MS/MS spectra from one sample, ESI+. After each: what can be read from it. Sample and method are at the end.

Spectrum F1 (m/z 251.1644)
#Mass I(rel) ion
81.0701 16 C6H9+
85.0649 27 C5H9O+
93.0700 40 C7H9+
99.0441 23 C5H7O2+
101.0598 100 C5H9O2+
105.0700 18 C8H9+
107.0857 20 C8H11+
109.0650 30 C7H9O+
111.0806 30 C7H11O+
123.0807 35 C8H11O+
125.0964 20 C8H13O+
133.1015 36 C10H13+
151.1120 25 C10H15O+
169.1224 48 C10H17O2+ (loss of C5H6O)
175.1119 21 C12H15O+ (loss of C3H8O2)
233.1539 15 C15H21O2+ (loss of H2O)
235.0601 41
251.1643 41 precursor
What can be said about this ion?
The ion is C15H23O3+. Estimated probability 1.00. Eluted at 176 s.

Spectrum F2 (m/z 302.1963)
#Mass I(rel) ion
99.0441 11 C5H7O2+
121.1014 9 C9H13+
123.0807 10 C8H11O+
124.0760 20
149.0963 9 C10H13O+
167.1068 15 C10H15O2+
180.1021 78
191.1070 10 C12H15O2+
209.1175 86 C12H17O3+ (loss of C3H11NO2)
210.1208 13
243.1128 13
249.1485 25 C15H21O3+ (loss of 2 H2O + NH3)
251.1642 9
257.1284 17
258.1125 20
267.1591 100 C15H23O4+ (loss of H2O + NH3)
268.1624 16
285.1234 36
What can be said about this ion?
Ion C15H28NO5+, likely [M+NH4]+ of C15H24O5; structure open. Estimated probability 0.97. Eluted at 178 s.

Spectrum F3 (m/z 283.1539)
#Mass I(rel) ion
71.0494 29 C4H7O+
81.0700 9 C6H9+
83.0493 11 C5H7O+
93.0699 11 C7H9+
95.0856 9 C7H11+
97.0649 13 C6H9O+
99.0441 100 C5H7O2+
101.0599 11 C5H9O2+
107.0857 10 C8H11+
111.0806 13 C7H11O+
123.0807 10 C8H11O+
125.0600 9 C7H9O2+
135.0808 11 C9H11O+
165.0911 13 C10H13O2+
183.1020 11 C10H15O3+
224.1646 64
225.1487 8 C13H21O3+ (loss of C2H2O2)
283.1532 20 precursor
What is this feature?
The ion is C15H23O5+. Estimated probability 0.99. Eluted at 179 s.
Candidates for C15H22O5 [M+H]+, with the chance of each: 2,5,8,11,14-Pentadecanepentone, CC(=O)CCC(=O)CCC(=O)CCC(=O)CCC(C)=O: 0.13 | 4,4-bis(2-oxopropyl)nonane-2,5,8-trione, CC(=O)CCC(=O)C(CC(C)=O)(CC(C)=O)CC(C)=O: 0.07 | not listed: 0.80

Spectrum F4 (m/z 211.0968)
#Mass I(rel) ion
105.0700 16 C8H9+
107.0492 7 C7H7O+
123.0443 25 C7H7O2+ (loss of C4H8O2)
133.0651 16 C9H9O+ (loss of C2H6O3)
135.0807 6 C9H11O+ (loss of C2H4O3)
137.0601 5 C8H9O2+ (loss of C3H6O2)
149.0599 5 C9H9O2+ (loss of C2H6O2)
150.0678 8
151.0756 21 C9H11O2+ (loss of C2H4O2)
163.0754 6 C10H11O2+ (loss of CH4O2)
165.0912 11 C10H13O2+ (loss of CH2O2)
167.0704 23 C9H11O3+ (loss of C2H4O)
179.0705 100 C10H11O3+ (loss of CH4O)
180.0736 11
193.0864 31 C11H13O3+ (loss of H2O)
194.0898 4
195.1020 3
211.0968 16 precursor
What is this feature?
The ion is C11H15O4+. Estimated probability 1.00. Eluted at 182 s.

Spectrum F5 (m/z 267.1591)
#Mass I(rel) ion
99.0441 34 C5H7O2+
101.0598 13 C5H9O2+
107.0856 15 C8H11+
111.0806 12 C7H11O+
121.1014 12 C9H13+
123.0806 17 C8H11O+
125.0600 25 C7H9O2+
149.0963 25 C10H13O+
167.1068 28 C10H15O2+
189.1277 17 C13H17O+ (loss of C2H6O3)
191.1069 23 C12H15O2+ (loss of C3H8O2)
207.1383 13 C13H19O2+ (loss of C2H4O2)
209.1175 100 C12H17O3+ (loss of C3H6O)
210.1208 14
231.1380 17 C15H19O2+ (loss of 2 H2O)
245.0695 13
249.1485 35 C15H21O3+ (loss of H2O)
267.1588 18 precursor
Identity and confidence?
The ion is C15H23O4+. Estimated probability 1.00. Eluted at 182 s.

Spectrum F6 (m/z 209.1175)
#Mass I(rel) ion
67.0546 32 C5H7+
81.0336 30 C5H5O+
81.0700 47 C6H9+
93.0699 55 C7H9+
95.0492 34 C6H7O+
99.0441 63 C5H7O2+
105.0336 27 C7H5O+
105.0700 34 C8H9+
107.0856 38 C8H11+
121.0650 37 C8H9O+ (loss of C4H8O2)
121.1014 42 C9H13+ (loss of C3H4O3)
123.0806 32 C8H11O+ (loss of C4H6O2)
133.1015 41 C10H13+ (loss of C2H4O3)
145.1015 32 C11H13+ (loss of CH2O2 + H2O)
149.0599 100 C9H9O2+ (loss of C3H8O)
153.0911 39 C9H13O2+ (loss of C3H4O)
163.1117 33 C11H15O+ (loss of CH2O2)
179.0705 33 C10H11O3+ (loss of C2H6)
Annotation?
The ion is C12H17O3+. Estimated probability 0.99. Co-elutes with F5, which gives this ion as a fragment: possibly formed in the source. Eluted at 186 s.

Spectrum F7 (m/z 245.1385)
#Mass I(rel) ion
67.0546 9 C5H7+
69.0702 10 C5H9+
79.0544 17 C6H7+
81.0700 17 C6H9+
93.0699 18 C7H9+
95.0856 11 C7H11+
107.0856 12 C8H11+
111.1170 12 C8H15+
119.0858 13 C9H11+
121.1014 77 C9H13+
135.1171 29 C10H15+
139.1121 35 C9H15O+
145.1014 22 C11H13+
163.1117 48 C11H15O+ (loss of CH6O4)
181.1225 17 C11H17O2+ (loss of CH2O2 + H2O)
185.1176 20 C10H17O3+ (loss of C2H4O2)
227.1278 48 C12H19O4+ (loss of H2O)
245.1384 100 precursor
Best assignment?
The ion is C12H21O5+. Estimated probability 1.00. Eluted at 187 s.

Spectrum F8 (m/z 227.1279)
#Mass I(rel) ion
67.0546 19 C5H7+
69.0702 22 C5H9+
79.0544 35 C6H7+
81.0700 30 C6H9+
93.0699 42 C7H9+
95.0492 15 C6H7O+
95.0855 22 C7H11+
97.0649 13 C6H9O+
107.0856 29 C8H11+
109.1014 19 C8H13+
119.0858 18 C9H11+
121.1014 100 C9H13+
123.0806 16 C8H11O+
135.1171 32 C10H15+ (loss of C2H4O4)
139.1121 28 C9H15O+ (loss of C3H4O3)
145.1014 28 C11H13+ (loss of CH6O4)
163.1117 45 C11H15O+ (loss of CH2O2 + H2O)
169.0860 22 C9H13O3+ (loss of C3H6O)
What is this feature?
The ion is C12H19O4+. Estimated probability 1.00. Eluted at 187 s.

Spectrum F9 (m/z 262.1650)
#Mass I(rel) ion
81.0700 4 C6H9+
93.0699 4 C7H9+
107.0856 4 C8H11+
111.1170 4 C8H15+
121.1014 22 C9H13+
135.1171 8 C10H15+
139.1121 13 C9H15O+
145.1014 7 C11H13+
163.1117 17 C11H15O+ (loss of CH9NO4)
169.0861 4 C9H13O3+ (loss of C3H11NO2)
181.1225 7 C11H17O2+ (loss of CH7NO3)
185.1176 8 C10H17O3+ (loss of C2H7NO2)
191.1070 5 C12H15O2+ (loss of H9NO3)
209.1176 6 C12H17O3+ (loss of 2 H2O + NH3)
227.1278 33 C12H19O4+ (loss of H2O + NH3)
228.1311 5
245.1384 100 C12H21O5+ (loss of NH3)
246.1417 13
What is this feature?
The ion is C12H24NO5+. Estimated probability 1.00. Eluted at 187 s.

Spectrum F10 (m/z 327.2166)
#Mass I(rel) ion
59.0496 100 C3H7O+
71.0495 14 C4H7O+
81.0701 13 C6H9+
83.0493 9 C5H7O+
85.0649 11 C5H9O+
93.0700 19 C7H9+
95.0492 9 C6H7O+
95.0856 9 C7H11+
99.0442 16 C5H7O2+
107.0857 30 C8H11+
109.0650 17 C7H9O+
121.1014 9 C9H13+
123.0807 11 C8H11O+
125.0964 31 C8H13O+
137.0602 10 C8H9O2+
143.1070 9 C8H15O2+
149.0963 10 C10H13O+
167.1068 9 C10H15O2+
What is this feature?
The ion is C18H31O5+. Estimated probability 0.96. Eluted at 191 s.

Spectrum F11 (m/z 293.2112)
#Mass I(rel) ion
81.0700 61 C6H9+
93.0699 77 C7H9+
95.0856 93 C7H11+
99.0441 98 C5H7O2+
107.0856 90 C8H11+
109.1014 74 C8H13+
119.0858 48 C9H11+
120.0810 65
121.1014 58 C9H13+
123.0807 100 C8H11O+
125.0964 87 C8H13O+
127.1120 58 C8H15O+
133.1015 46 C10H13+
147.1171 61 C11H15+
149.0963 48 C10H13O+
149.1326 75 C11H17+
167.1432 73 C11H19O+
259.1543 59
Identity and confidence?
Formula only (level 4): ion C18H29O3+; adduct uncertain. Eluted at 195 s.

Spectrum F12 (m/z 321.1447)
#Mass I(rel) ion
102.0915 9 C5H12NO+
123.0443 17 C7H7O2+
138.0917 9 C8H12NO+
148.0760 11 C9H10NO+
149.0791 13
164.0706 7 C9H10NO2+
166.0501 10 C8H8NO3+
166.0865 11 C9H12NO2+
167.0898 12
190.0867 29 C11H12NO2+
195.0851 8
216.1021 15 C13H14NO2+
230.1177 16 C14H16NO2+ (loss of C2H5NO3)
258.1126 100 C15H16NO3+ (loss of CH5NO2)
259.1160 18
286.1074 24 C16H16NO4+ (loss of H2O + NH3)
304.1181 78 C16H18NO5+ (loss of NH3)
305.1214 13
Best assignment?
The ion is C16H21N2O5+. Estimated probability 0.99. Eluted at 196 s.

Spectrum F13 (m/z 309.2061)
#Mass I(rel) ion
71.0495 52 C4H7O+
81.0701 77 C6H9+
93.0700 77 C7H9+
95.0856 69 C7H11+
99.0441 91 C5H7O2+
99.0805 55 C6H11O+
107.0857 100 C8H11+
109.0650 71 C7H9O+
109.1014 54 C8H13+
119.0858 54 C9H11+
121.1014 72 C9H13+
123.0807 78 C8H11O+
125.0964 92 C8H13O+
127.0756 53 C7H11O2+
127.1121 62 C8H15O+
133.1015 54 C10H13+
135.0808 58 C9H11O+
291.1953 54 C18H27O3+ (loss of H2O)
Which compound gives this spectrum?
The ion is C18H29O4+. Estimated probability 1.00. Eluted at 198 s.

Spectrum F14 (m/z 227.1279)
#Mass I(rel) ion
83.0493 15 C5H7O+
95.0492 25 C6H7O+
105.0337 26 C7H5O+
109.1014 20 C8H13+
111.0442 17 C6H7O2+
121.1015 15 C9H13+
123.0807 16 C8H11O+
127.0757 17 C7H11O2+
133.1016 17 C10H13+ (loss of C2H6O4)
145.0321 18
145.1015 19 C11H13+ (loss of CH6O4)
149.0600 100 C9H9O2+ (loss of C3H10O2)
151.1119 18 C10H15O+ (loss of C2H4O3)
163.1118 27 C11H15O+ (loss of CH2O2 + H2O)
175.1120 14
191.1071 64 C12H15O2+ (loss of 2 H2O)
192.1105 17
209.1176 20 C12H17O3+ (loss of H2O)
Annotation?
The ion is C12H19O4+. Possibly formed in the source. Estimated probability 1.00. Eluted at 198 s.

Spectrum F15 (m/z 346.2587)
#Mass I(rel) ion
59.0496 29 C3H7O+
93.0699 21 C7H9+
105.0700 21 C8H9+
107.0856 39 C8H11+
109.1013 26 C8H13+
123.0806 27 C8H11O+
125.0963 78 C8H13O+
127.1120 53 C8H15O+
151.1118 22 C10H15O+
155.1067 45 C9H15O2+
175.1483 27 C13H19+
189.1277 23 C13H17O+
193.1591 53
211.1695 63 C13H23O2+
275.2005 45 C18H27O2+ (loss of H9NO3)
293.2111 62 C18H29O3+ (loss of 2 H2O + NH3)
311.2217 100 C18H31O4+ (loss of H2O + NH3)
312.2251 23
What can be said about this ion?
Ion C18H36NO5+, likely [M+NH4]+ of C18H32O5; structure open. Estimated probability 0.92. Eluted at 213 s.

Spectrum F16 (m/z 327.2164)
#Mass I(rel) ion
81.0700 60 C6H9+
93.0699 66 C7H9+
95.0855 100 C7H11+
97.0649 52 C6H9O+
99.0441 51 C5H7O2+
99.0805 58 C6H11O+
107.0856 79 C8H11+
109.1013 68 C8H13+
119.0857 59 C9H11+
121.1014 70 C9H13+
123.0806 100 C8H11O+
125.0963 82 C8H13O+
127.0756 70 C7H11O2+
127.1119 57 C8H15O+
133.1015 62 C10H13+
183.1019 56 C10H15O3+
267.1590 51 C15H23O4+ (loss of C3H8O)
291.1954 73 C18H27O3+ (loss of 2 H2O)
What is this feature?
The ion is C18H31O5+. Estimated probability 0.98. Eluted at 214 s.

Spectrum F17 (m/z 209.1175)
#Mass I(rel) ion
55.0547 19 C4H7+
67.0546 23 C5H7+
79.0544 41 C6H7+
81.0700 40 C6H9+
83.0856 22 C6H11+
93.0699 73 C7H9+
95.0855 84 C7H11+
99.0441 16 C5H7O2+
105.0336 32 C7H5O+
107.0492 23 C7H7O+
107.0856 64 C8H11+
117.0700 20 C9H9+ (loss of C3H8O3)
119.0857 23 C9H11+ (loss of C3H6O3)
121.1014 29 C9H13+ (loss of C3H4O3)
135.1171 100 C10H15+ (loss of C2H2O3)
145.1014 69 C11H13+ (loss of CH2O2 + H2O)
149.0598 64 C9H9O2+ (loss of C3H8O)
163.1117 95 C11H15O+ (loss of CH2O2)
Annotation?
The ion is C12H17O3+. Estimated probability 1.00. Eluted at 214 s.

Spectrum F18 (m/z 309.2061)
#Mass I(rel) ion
81.0700 37 C6H9+
83.0493 100 C5H7O+
85.0649 36 C5H9O+
93.0700 39 C7H9+
95.0856 36 C7H11+
99.0441 39 C5H7O2+
107.0856 42 C8H11+
121.1014 37 C9H13+
123.0806 48 C8H11O+
125.0964 55 C8H13O+
133.1015 30 C10H13+
147.1171 30 C11H15+
149.0962 50 C10H13O+
153.0912 29 C9H13O2+
163.1118 36 C11H15O+
224.0733 35
273.1849 35 C18H25O2+ (loss of 2 H2O)
291.1954 48 C18H27O3+ (loss of H2O)
What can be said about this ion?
The ion is C18H29O4+. Estimated probability 1.00. Eluted at 218 s.

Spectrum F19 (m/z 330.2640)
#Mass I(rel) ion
67.0546 49 C5H7+
71.0858 24 C5H11+
81.0700 55 C6H9+
83.0857 30 C6H11+
93.0699 35 C7H9+
95.0855 39 C7H11+
107.0856 30 C8H11+
109.1013 60 C8H13+
121.1014 28 C9H13+
125.0964 28 C8H13O+
133.1015 26 C10H13+
135.1171 28 C10H15+
149.1326 41 C11H17+
155.1068 62 C9H15O2+
173.1175 69 C9H17O3+
195.1385 50
277.2162 100 C18H29O2+ (loss of 2 H2O + NH3)
295.2268 59 C18H31O3+ (loss of H2O + NH3)
Annotation?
Ion C18H36NO4+, likely [M+NH4]+ of C18H32O4; structure open. Estimated probability 0.97. Eluted at 231 s.

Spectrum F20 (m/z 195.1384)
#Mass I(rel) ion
55.0547 13 C4H7+
67.0546 61 C5H7+
69.0702 19 C5H9+
79.0544 31 C6H7+
81.0700 100 C6H9+
83.0856 18 C6H11+
91.0542 28 C7H7+
93.0699 63 C7H9+
95.0855 29 C7H11+
97.0648 13 C6H9O+ (loss of C6H10O)
107.0856 32 C8H11+ (loss of C4H8O2)
117.0700 15 C9H9+ (loss of C3H10O2)
131.0858 15 C10H11+ (loss of C2H8O2)
133.1015 35 C10H13+ (loss of C2H6O2)
135.1171 35 C10H15+ (loss of C2H4O2)
149.1326 29 C11H17+ (loss of CH2O2)
159.1168 22 C12H15+ (loss of 2 H2O)
195.1384 25 precursor
What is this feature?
The ion is C12H19O2+. Estimated probability 1.00. Eluted at 231 s.

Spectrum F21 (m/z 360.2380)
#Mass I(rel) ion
67.0546 23 C5H7+
69.0702 21 C5H9+
71.0495 30 C4H7O+
81.0701 30 C6H9+
86.0965 31
93.0699 23 C7H9+
95.0856 28 C7H11+
99.0442 55 C5H7O2+
107.0857 36 C8H11+
109.1013 24 C8H13+
112.0759 33
121.1014 21 C9H13+
123.0804 25 C8H11O+
125.0964 35 C8H13O+
165.0548 100 C9H9O3+
289.1799 27 C18H25O3+ (loss of H9NO3)
307.1904 28 C18H27O4+ (loss of 2 H2O + NH3)
309.2066 21
Identity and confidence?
The ion is C18H34NO6+. Estimated probability 0.99. Eluted at 237 s.

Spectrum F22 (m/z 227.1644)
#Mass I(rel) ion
67.0546 27 C5H7+
71.0495 50 C4H7O+
81.0701 43 C6H9+
83.0857 38 C6H11+
93.0700 27 C7H9+
95.0856 100 C7H11+
97.1013 24 C7H13+
99.0442 58 C5H7O2+
107.0856 31 C8H11+
109.1014 100 C8H13+
123.0807 54 C8H11O+
133.1016 42 C10H13+ (loss of C3H10O3)
149.0599 26
149.1327 30 C11H17+ (loss of C2H6O3)
151.1120 35 C10H15O+ (loss of C3H8O2)
167.1432 32 C11H19O+ (loss of C2H4O2)
175.1484 50
209.1540 43 C13H21O2+ (loss of H2O)
What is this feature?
The ion is C13H23O3+. Estimated probability 1.00. Eluted at 237 s.

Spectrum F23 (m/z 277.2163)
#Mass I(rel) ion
67.0546 30 C5H7+
79.0544 24 C6H7+
81.0701 45 C6H9+
93.0699 50 C7H9+
95.0856 47 C7H11+
105.0699 14 C8H9+
107.0857 47 C8H11+
109.1014 26 C8H13+
119.0858 25 C9H11+
121.1014 47 C9H13+
125.0965 14 C8H13O+
131.0861 13 C10H11+
133.1015 23 C10H13+
135.1171 39 C10H15+
136.1124 13
147.1173 17 C11H15+
149.1327 33 C11H17+
277.2162 100 precursor
Identity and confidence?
The ion is C18H29O2+. Estimated probability 1.00. Eluted at 242 s.

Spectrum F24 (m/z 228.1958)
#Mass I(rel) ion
55.0547 20 C4H7+
67.0546 36 C5H7+
69.0702 23 C5H9+
81.0700 48 C6H9+
83.0857 44 C6H11+
93.0699 14 C7H9+
95.0856 100 C7H11+
97.0648 11 C6H9O+
97.1012 32 C7H13+
107.0857 10 C8H11+
109.1013 68 C8H13+
111.0805 11 C7H11O+
119.0858 22 C9H11+
133.1015 23 C10H13+ (loss of C3H13NO2)
147.1171 13 C11H15+ (loss of C2H11NO2)
175.1484 62 C13H19+ (loss of 2 H2O + NH3)
193.1592 25 C13H21O+ (loss of H2O + NH3)
228.1959 11 precursor
Which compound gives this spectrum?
The ion is C13H26NO2+. Class: Fatty Acyls. Estimated probability 1.00. Eluted at 242 s.

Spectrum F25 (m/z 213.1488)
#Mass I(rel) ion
67.0546 61 C5H7+
69.0702 21 C5H9+
79.0544 22 C6H7+
81.0701 100 C6H9+
83.0857 27 C6H11+
91.0543 23 C7H7+
93.0700 61 C7H9+
95.0856 50 C7H11+
97.0650 21 C6H9O+
107.0856 37 C8H11+
117.0700 16 C9H9+ (loss of C3H12O3)
121.1015 22 C9H13+ (loss of C3H8O3)
131.0859 16 C10H11+ (loss of C2H10O3)
133.1015 29 C10H13+ (loss of C2H8O3)
135.1171 30 C10H15+ (loss of C2H6O3)
149.1328 47 C11H17+ (loss of CH2O2 + H2O)
159.1170 27 C12H15+ (loss of 3 H2O)
195.1384 20 C12H19O2+ (loss of H2O)
What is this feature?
The ion is C12H21O3+. Estimated probability 1.00. Eluted at 244 s.

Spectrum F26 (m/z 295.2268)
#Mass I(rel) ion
67.0546 46 C5H7+
71.0858 36 C5H11+
81.0700 53 C6H9+
83.0856 30 C6H11+
93.0699 41 C7H9+
95.0856 44 C7H11+
99.0805 29 C6H11O+
107.0856 35 C8H11+
109.1014 38 C8H13+
111.0805 28 C7H11O+
121.1014 35 C9H13+
125.0964 32 C8H13O+
133.1014 31 C10H13+
135.1171 27 C10H15+
147.1171 28 C11H15+
151.1119 34 C10H15O+
277.2162 100 C18H29O2+ (loss of H2O)
295.2268 62 precursor
Which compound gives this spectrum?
The ion is C18H31O3+. Estimated probability 1.00. Eluted at 247 s.

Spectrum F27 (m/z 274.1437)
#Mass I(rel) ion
72.0810 18 C4H10N+
81.0700 2
95.0855 4
98.0601 5 C5H8NO+
109.1013 3
124.0759 8 C7H10NO+
133.1015 3
135.0443 59 C8H7O2+
136.0477 5
139.0995 4
147.1171 3
161.0596 4 C10H9O2+
175.1483 5
179.1071 2
193.1593 3
203.0708 2 C12H11O3+ (loss of C4H9N)
228.1958 8
274.1437 100 precursor
What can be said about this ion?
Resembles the [M+H]+ spectrum of Piperanine (O=C(C=CCCc1ccc2c(c1)OCO2)N1CCCCC1, m/z 288.1594); the precursor differs by -CH2. Ion C16H20NO3+, neutral C16H19NO3. The formula is firmer than the structure. Eluted at 252 s.

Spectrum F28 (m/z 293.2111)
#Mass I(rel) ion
67.0546 21 C5H7+
71.0858 17 C5H11+
81.0700 22 C6H9+
93.0699 21 C7H9+
95.0856 24 C7H11+
105.0700 18 C8H9+
107.0856 27 C8H11+
109.1013 19 C8H13+
119.0858 20 C9H11+
121.1014 18 C9H13+
133.1015 29 C10H13+
147.1171 28 C11H15+
149.0963 28 C10H13O+
151.1119 15 C10H15O+
275.2006 100 C18H27O2+ (loss of H2O)
276.2044 19
277.2165 23
293.2110 27 precursor
Annotation?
The ion is C18H29O3+. Estimated probability 1.00. Eluted at 253 s.

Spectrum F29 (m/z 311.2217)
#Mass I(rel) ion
67.0546 18 C5H7+
81.0700 23 C6H9+
93.0700 19 C7H9+
95.0855 24 C7H11+
97.1013 17 C7H13+
107.0857 36 C8H11+
109.1013 18 C8H13+
119.0858 16 C9H11+
121.1014 17 C9H13+
125.0963 24 C8H13O+
131.0858 15 C10H11+
133.1015 20 C10H13+
145.1015 15 C11H13+
147.1171 21 C11H15+
149.0963 37 C10H13O+
275.2006 100 C18H27O2+ (loss of 2 H2O)
276.2039 22
293.2112 49 C18H29O3+ (loss of H2O)
Identity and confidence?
The ion is C18H31O4+. Class: Fatty Acyls. Estimated probability 1.00. Eluted at 258 s.

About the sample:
Sample origin: Homo sapiens
Mass spectrometer: Q Exactive
Study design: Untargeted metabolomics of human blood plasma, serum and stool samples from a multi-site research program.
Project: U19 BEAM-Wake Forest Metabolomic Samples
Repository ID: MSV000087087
